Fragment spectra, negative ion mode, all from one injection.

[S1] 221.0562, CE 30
65.999 100 C3NO- (loss of C7H9NO3)
79.959 5
89.014 34
90.022 61
98.023 27
118.017 13
147.023 14
149.035 24 C7H5N2O2- (loss of C3H4O2)
150.064 4
206.123 5
206.132 10
Call: Ion C10H9N2O4-, likely [M-H]- of C10H10N2O4; structure open. Likely class: Carboxylic acids and derivatives. RT = 0.4 min.
Ranked candidates for C10H10N2O4 [M-H]-: CCOC(=O)C(C#N)=CC(C#N)C(=O)OC (in silico) 14% | dimethyl 2-(dicyanomethylidene)pentanedioate, COC(=O)CCC(C(=O)OC)=C(C#N)C#N 3% | other 83%

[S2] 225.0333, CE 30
66.000 8
92.015 8
138.059 6
164.035 100 C8H6NO3- (loss of CH3NS)
Call: Ion formula probably C9H9N2O3S-. RT = 0.4 min.
Ranked candidates for C9H10N2O3S [M-H]-: N-(2-amino-2-sulfanylideneethyl)-2,6-dihydroxybenzamide, NC(=S)CNC(=O)c1c(O)cccc1O 7% | N-(2-amino-2-sulfanylideneethyl)-2,5-dihydroxybenzamide, NC(=S)CNC(=O)c1cc(O)ccc1O 4% | other 89%

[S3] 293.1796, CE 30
96.960 69 HO4S- (loss of C14H28)
293.179 100 precursor
Call: Ion C14H29O4S-, likely [M-H]- of C14H30O4S; structure open. Likely class: Organic sulfuric acids and derivatives. RT = 0.4 min.
Ranked candidates for C14H30O4S [M-H]-: Myristyl sulfate, CCCCCCCCCCCCCCOS(=O)(=O)O 30% | sodium-tetradecyl-sulfate, CCCCC(CC)CCC(CC(C)C)OS(=O)(=O)O 14% | other 56%

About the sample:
Study organism: Galaxea fascicularis, Clavularia inflata
Acquired on: ABI Sciex 6600 TripleTOF
Sample: material: whole coral holobiont; time: 72 h; method: HILIC, negative mode; treatment: heat stress (33 °C); chromatography: HILIC; ACQUITY UPLC BEH Amide (100 x 2.1mm,1.7um)
Study: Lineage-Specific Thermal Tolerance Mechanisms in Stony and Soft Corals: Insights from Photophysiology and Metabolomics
